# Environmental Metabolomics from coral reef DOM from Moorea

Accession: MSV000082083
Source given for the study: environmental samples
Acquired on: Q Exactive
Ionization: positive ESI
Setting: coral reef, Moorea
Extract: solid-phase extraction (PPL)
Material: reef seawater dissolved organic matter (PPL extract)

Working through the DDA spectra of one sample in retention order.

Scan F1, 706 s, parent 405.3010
(173.133, 1.00) C13H17+
(387.290, 0.95) C25H39O3+ loss of H2O
(181.123, 0.68) C11H17O2+
(373.272, 0.67)
(95.086, 0.65) C7H11+
(265.159, 0.61)
(81.070, 0.60) C6H9+
(289.216, 0.57) C19H29O2+
(247.206, 0.54) C17H27O+
(109.101, 0.53) C8H13+
(191.144, 0.32) C13H19O+
(179.143, 0.32) C12H19O+
(107.086, 0.27) C8H11+
(93.070, 0.23) C7H9+
Composition C25H41O4+; not identified further.

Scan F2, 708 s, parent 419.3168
(109.101, 1.00) C8H13+
(119.086, 0.54) C9H11+
(387.284, 0.51)
(95.086, 0.45) C7H11+
(127.112, 0.44) C8H15O+
(107.086, 0.42) C8H11+
(81.070, 0.41) C6H9+
(93.070, 0.25) C7H9+
(265.160, 0.23)
(135.080, 0.21) C9H11O+
(83.086, 0.19) C6H11+
(109.065, 0.19) C7H9O+
(135.117, 0.18) C10H15+
(207.138, 0.18) C13H19O2+
Composition C26H43O4+; not identified further.

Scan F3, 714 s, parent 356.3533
(86.097, 1.00) C5H12N+
(132.102, 0.15) C6H14NO2+
(100.112, 0.02)
Ion C22H46NO2+, likely [M+H]+ of C22H45NO2; structure open. Likely class: Carboxylic acids and derivatives.

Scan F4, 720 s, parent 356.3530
(86.097, 1.00) C5H12N+
(356.353, 0.23) C22H46NO2+ precursor
(132.102, 0.13) C6H14NO2+
Ion C22H46NO2+, likely [M+H]+ of C22H45NO2; structure open.

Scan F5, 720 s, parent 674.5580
(309.242, 1.00) C19H33O3+
(277.216, 0.75) C18H29O2+
(295.226, 0.30)
(113.096, 0.15) C7H13O+
(121.101, 0.14) C9H13+
(81.070, 0.14) C6H9+
(199.170, 0.13) C12H23O2+
(95.086, 0.12) C7H11+
(327.253, 0.12) C19H35O4+
(93.070, 0.11) C7H9+
(165.128, 0.11) C11H17O+
(133.101, 0.10) C10H13+
(85.101, 0.10) C6H13+
(107.086, 0.09) C8H11+
Ion C38H76NO8+, likely [M+NH4]+ of C38H72O8; structure open.

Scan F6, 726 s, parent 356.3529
(86.097, 1.00) C5H12N+
(356.352, 0.25) C22H46NO2+ precursor
(132.102, 0.14) C6H14NO2+
Ion C22H46NO2+, likely [M+H]+ of C22H45NO2; structure open.

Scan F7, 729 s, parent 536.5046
(262.253, 1.00) C18H32N+
(280.264, 0.91) C18H34NO+
(94.065, 0.42) C6H8N+
(95.086, 0.13) C7H11+
(81.070, 0.11) C6H9+
(80.050, 0.10) C5H6N+
(91.054, 0.10) C7H7+
(93.070, 0.10) C7H9+
(250.253, 0.09) C17H32N+
(121.102, 0.09) C9H13+
(119.085, 0.09) C9H11+
(83.086, 0.08) C6H11+
(79.054, 0.08) C6H7+
(105.070, 0.07) C8H9+
Ion C34H66NO3+, likely [M+H]+ of C34H65NO3; structure open.

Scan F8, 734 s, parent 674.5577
(277.216, 1.00) C18H29O2+
(295.227, 0.98) C18H31O3+
(309.242, 0.90) C19H33O3+
(113.096, 0.26) C7H13O+
(95.086, 0.25) C7H11+
(327.253, 0.22) C19H35O4+
(165.128, 0.21) C11H17O+
(121.101, 0.17) C9H13+
(139.112, 0.15) C9H15O+
(81.070, 0.14) C6H9+
(85.101, 0.14) C6H13+
(147.117, 0.13) C11H15+
(141.128, 0.12) C9H17O+
(217.143, 0.12) C11H21O4+
Composition C38H76NO8+; not identified further.

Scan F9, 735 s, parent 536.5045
(280.264, 1.00) C18H34NO+
(262.253, 0.94) C18H32N+
(94.065, 0.41) C6H8N+
(81.070, 0.13) C6H9+
(93.070, 0.11) C7H9+
(95.086, 0.10) C7H11+
(80.050, 0.10) C5H6N+
(91.054, 0.10) C7H7+
(518.494, 0.07) C34H64NO2+ loss of H2O
(119.086, 0.06) C9H11+
(121.101, 0.06) C9H13+
(83.086, 0.06) C6H11+
(79.055, 0.06) C6H7+
(105.070, 0.05) C8H9+
Ion C34H66NO3+, likely [M+H]+ of C34H65NO3; structure open.

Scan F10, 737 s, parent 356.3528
(86.097, 1.00) C5H12N+
(356.353, 0.29) C22H46NO2+ precursor
(132.102, 0.13) C6H14NO2+
(118.086, 0.05) C5H12NO2+
Ion C22H46NO2+, likely [M+H]+ of C22H45NO2; structure open. Likely class: Carboxylic acids and derivatives.

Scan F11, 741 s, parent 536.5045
(280.264, 1.00) C18H34NO+
(262.253, 0.91) C18H32N+
(94.065, 0.43) C6H8N+
(95.086, 0.14) C7H11+
(81.070, 0.11) C6H9+
(80.050, 0.10) C5H6N+
(119.086, 0.10) C9H11+
(133.101, 0.09) C10H13+
(121.101, 0.09) C9H13+
(91.054, 0.08) C7H7+
(79.054, 0.08) C6H7+
(109.101, 0.08) C8H13+
(536.509, 0.07) C34H66NO3+ precursor
(107.086, 0.07) C8H11+
Ion C34H66NO3+, likely [M+H]+ of C34H65NO3; structure open.

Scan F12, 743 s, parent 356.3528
(86.097, 1.00) C5H12N+
(356.352, 0.36) C22H46NO2+ precursor
(132.102, 0.14) C6H14NO2+
(118.086, 0.10) C5H12NO2+
Ion C22H46NO2+, likely [M+H]+ of C22H45NO2; structure open.

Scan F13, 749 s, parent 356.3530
(86.097, 1.00) C5H12N+
(356.348, 0.38)
(118.086, 0.16) C5H12NO2+
(132.102, 0.15) C6H14NO2+
Ion C22H46NO2+, likely [M+H]+ of C22H45NO2; structure open.

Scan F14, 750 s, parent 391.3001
(391.299, 1.00) C28H39O+ precursor
(173.096, 0.89) C12H13O+
(267.174, 0.36) C19H23O+
(171.081, 0.16) C12H11O+
(83.086, 0.14) C6H11+
(223.112, 0.13) C16H15O+
(149.023, 0.10)
(95.085, 0.09) C7H11+
(265.157, 0.09)
(209.133, 0.08) C16H17+
(97.101, 0.08) C7H13+
(81.070, 0.07) C6H9+
(247.147, 0.06)
(123.117, 0.06) C9H15+
Composition C28H39O+; not identified further.

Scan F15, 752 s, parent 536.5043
(280.264, 1.00) C18H34NO+
(262.253, 0.80) C18H32N+
(94.065, 0.36) C6H8N+
(81.070, 0.13) C6H9+
(95.086, 0.12) C7H11+
(93.070, 0.09) C7H9+
(80.050, 0.07) C5H6N+
(250.253, 0.07) C17H32N+
(82.065, 0.07) C5H8N+
(79.054, 0.07) C6H7+
(109.101, 0.06) C8H13+
(518.492, 0.06)
(91.054, 0.06) C7H7+
(133.101, 0.06) C10H13+
Ion C34H66NO3+, likely [M+H]+ of C34H65NO3; structure open.

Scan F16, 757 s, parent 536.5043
(280.264, 1.00) C18H34NO+
(262.253, 0.67) C18H32N+
(94.065, 0.31) C6H8N+
(81.070, 0.11) C6H9+
(95.086, 0.10) C7H11+
(250.253, 0.08) C17H32N+
(80.050, 0.08) C5H6N+
(121.101, 0.07) C9H13+
(93.070, 0.07) C7H9+
(91.054, 0.06) C7H7+
(119.086, 0.06) C9H11+
(82.065, 0.06) C5H8N+
(107.086, 0.06) C8H11+
(299.062, 0.06)
Ion C34H66NO3+, likely [M+H]+ of C34H65NO3; structure open.

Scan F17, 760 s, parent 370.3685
(100.112, 1.00) C6H14N+
(146.118, 0.15) C7H16NO2+
(118.086, 0.03)
Ion C23H48NO2+, likely [M+H]+ of C23H47NO2; structure open.

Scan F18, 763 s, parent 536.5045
(280.264, 1.00) C18H34NO+
(262.253, 0.73) C18H32N+
(94.065, 0.29) C6H8N+
(250.253, 0.09) C17H32N+
(81.070, 0.08) C6H9+
(80.050, 0.08) C5H6N+
(95.086, 0.07) C7H11+
(79.055, 0.06) C6H7+
(518.489, 0.06)
(91.054, 0.06) C7H7+
(133.101, 0.05) C10H13+
(119.086, 0.05) C9H11+
(109.101, 0.05) C8H13+
(121.101, 0.05) C9H13+
Ion C34H66NO3+, likely [M+H]+ of C34H65NO3; structure open.

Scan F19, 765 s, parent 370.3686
(100.112, 1.00) C6H14N+
(370.367, 0.51) C23H48NO2+ precursor
(146.118, 0.15) C7H16NO2+
Ion C23H48NO2+, likely [M+H]+ of C23H47NO2; structure open.

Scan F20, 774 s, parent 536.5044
(280.263, 1.00) C18H34NO+
(262.253, 0.61) C18H32N+
(94.065, 0.24) C6H8N+
(95.086, 0.10) C7H11+
(81.070, 0.09) C6H9+
(93.070, 0.07) C7H9+
(250.253, 0.07) C17H32N+
(536.511, 0.07)
(79.054, 0.06) C6H7+
(91.054, 0.06) C7H7+
(105.070, 0.05) C8H9+
(80.050, 0.05) C5H6N+
(107.086, 0.05) C8H11+
(121.101, 0.05) C9H13+
Ion C34H66NO3+, likely [M+H]+ of C34H65NO3; structure open.

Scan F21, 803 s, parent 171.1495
(171.149, 1.00) C9H19N2O+ precursor
(89.071, 0.77) C3H9N2O+ loss of C6H10
(88.953, 0.42)
(83.086, 0.15) C6H11+ loss of C3H8N2O
(106.963, 0.11)
(147.970, 0.06)
(111.044, 0.06)
(148.018, 0.05)
(147.945, 0.05)
(97.008, 0.05)
(111.080, 0.04) C7H11O+ loss of C2H8N2
(124.974, 0.04)
(130.008, 0.04)
(97.065, 0.03) C6H9O+ loss of C3H10N2
Ion C9H19N2O+, likely [M+H]+ of C9H18N2O; structure open.

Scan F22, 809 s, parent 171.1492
(171.149, 1.00) C9H19N2O+ precursor
(89.071, 0.70) C3H9N2O+ loss of C6H10
(88.953, 0.26)
(83.086, 0.14) C6H11+ loss of C3H8N2O
(111.044, 0.06)
(106.964, 0.05)
(111.081, 0.04) C7H11O+ loss of C2H8N2
(93.070, 0.04) C7H9+ loss of C2H10N2O
(147.970, 0.04)
(124.974, 0.04)
(148.018, 0.04)
(97.007, 0.03)
(125.096, 0.03) C8H13O+ loss of CH6N2
(107.086, 0.03) C8H11+ loss of CH8N2O
Ion C9H19N2O+, likely [M+H]+ of C9H18N2O; structure open.

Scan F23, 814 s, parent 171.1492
(171.149, 1.00) C9H19N2O+ precursor
(89.071, 0.75) C3H9N2O+ loss of C6H10
(88.953, 0.19)
(83.086, 0.15) C6H11+ loss of C3H8N2O
(111.044, 0.08)
(106.963, 0.05)
(148.018, 0.05)
(111.081, 0.04) C7H11O+ loss of C2H8N2
(97.065, 0.04) C6H9O+ loss of C3H10N2
(147.971, 0.04)
(93.070, 0.04) C7H9+ loss of C2H10N2O
(97.008, 0.03)
(83.049, 0.03) C5H7O+ loss of C4H12N2
(139.039, 0.03)
Ion C9H19N2O+, likely [M+H]+ of C9H18N2O; structure open.

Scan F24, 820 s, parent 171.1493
(171.149, 1.00) C9H19N2O+ precursor
(89.071, 0.77) C3H9N2O+ loss of C6H10
(88.953, 0.18)
(83.086, 0.15) C6H11+ loss of C3H8N2O
(111.044, 0.09)
(107.086, 0.05) C8H11+ loss of CH8N2O
(139.039, 0.05)
(93.070, 0.04) C7H9+ loss of C2H10N2O
(83.049, 0.04) C5H7O+ loss of C4H12N2
(97.028, 0.04)
(97.065, 0.04) C6H9O+ loss of C3H10N2
(147.970, 0.04)
(111.080, 0.04) C7H11O+ loss of C2H8N2
(106.963, 0.04)
Ion C9H19N2O+, likely [M+H]+ of C9H18N2O; structure open.

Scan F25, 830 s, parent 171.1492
(171.149, 1.00) C9H19N2O+ precursor
(89.071, 0.70) C3H9N2O+ loss of C6H10
(83.086, 0.14) C6H11+ loss of C3H8N2O
(88.953, 0.12)
(111.044, 0.10)
(111.080, 0.05) C7H11O+ loss of C2H8N2
(97.065, 0.05) C6H9O+ loss of C3H10N2
(93.070, 0.05) C7H9+ loss of C2H10N2O
(83.050, 0.04) C5H7O+ loss of C4H12N2
(107.086, 0.04) C8H11+ loss of CH8N2O
(125.060, 0.04)
(97.029, 0.04)
(153.091, 0.04)
(139.039, 0.03)
Ion C9H19N2O+, likely [M+H]+ of C9H18N2O; structure open.

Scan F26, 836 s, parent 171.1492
(171.149, 1.00) C9H19N2O+ precursor
(89.071, 0.73) C3H9N2O+ loss of C6H10
(83.086, 0.17) C6H11+ loss of C3H8N2O
(111.044, 0.10)
(88.953, 0.10)
(111.081, 0.06) C7H11O+ loss of C2H8N2
(97.065, 0.05) C6H9O+ loss of C3H10N2
(125.060, 0.05)
(107.085, 0.04) C8H11+ loss of CH8N2O
(97.029, 0.04)
(139.039, 0.04)
(157.013, 0.03)
(83.049, 0.03) C5H7O+ loss of C4H12N2
(153.054, 0.03)
Ion C9H19N2O+, likely [M+H]+ of C9H18N2O; structure open.

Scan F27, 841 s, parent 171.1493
(171.149, 1.00) C9H19N2O+ precursor
(89.071, 0.72) C3H9N2O+ loss of C6H10
(83.086, 0.16) C6H11+ loss of C3H8N2O
(111.044, 0.12)
(88.953, 0.09)
(97.065, 0.05) C6H9O+ loss of C3H10N2
(107.086, 0.05) C8H11+ loss of CH8N2O
(93.070, 0.05) C7H9+ loss of C2H10N2O
(111.080, 0.04) C7H11O+ loss of C2H8N2
(125.060, 0.04)
(83.049, 0.04) C5H7O+ loss of C4H12N2
(153.092, 0.04)
(139.040, 0.04)
(125.096, 0.04) C8H13O+ loss of CH6N2
Ion C9H19N2O+, likely [M+H]+ of C9H18N2O; structure open.

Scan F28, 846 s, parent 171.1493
(171.149, 1.00) C9H19N2O+ precursor
(89.071, 0.69) C3H9N2O+ loss of C6H10
(83.086, 0.14) C6H11+ loss of C3H8N2O
(111.044, 0.10)
(88.953, 0.08)
(111.080, 0.05) C7H11O+ loss of C2H8N2
(93.070, 0.05) C7H9+ loss of C2H10N2O
(107.086, 0.05) C8H11+ loss of CH8N2O
(153.091, 0.04)
(83.049, 0.04) C5H7O+ loss of C4H12N2
(97.029, 0.04)
(125.060, 0.04)
(79.055, 0.04) C6H7+ loss of C3H12N2O
(157.014, 0.04)
Ion C9H19N2O+, likely [M+H]+ of C9H18N2O; structure open.

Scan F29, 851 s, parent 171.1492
(171.149, 1.00) C9H19N2O+ precursor
(89.071, 0.74) C3H9N2O+ loss of C6H10
(83.086, 0.16) C6H11+ loss of C3H8N2O
(111.044, 0.10)
(88.953, 0.09)
(111.081, 0.06) C7H11O+ loss of C2H8N2
(125.096, 0.04) C8H13O+ loss of CH6N2
(97.065, 0.04) C6H9O+ loss of C3H10N2
(153.091, 0.04)
(139.039, 0.04)
(157.013, 0.04)
(125.060, 0.04)
(107.086, 0.04) C8H11+ loss of CH8N2O
(93.070, 0.03) C7H9+ loss of C2H10N2O
Ion C9H19N2O+, likely [M+H]+ of C9H18N2O; structure open.

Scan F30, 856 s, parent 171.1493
(171.149, 1.00) C9H19N2O+ precursor
(89.071, 0.72) C3H9N2O+ loss of C6H10
(83.086, 0.14) C6H11+ loss of C3H8N2O
(111.044, 0.11)
(88.953, 0.09)
(97.065, 0.05) C6H9O+ loss of C3H10N2
(111.081, 0.04) C7H11O+ loss of C2H8N2
(107.086, 0.04) C8H11+ loss of CH8N2O
(93.070, 0.04) C7H9+ loss of C2H10N2O
(83.049, 0.04) C5H7O+ loss of C4H12N2
(125.060, 0.04)
(125.096, 0.03) C8H13O+ loss of CH6N2
(157.013, 0.03)
(139.039, 0.03)
Ion C9H19N2O+, likely [M+H]+ of C9H18N2O; structure open.
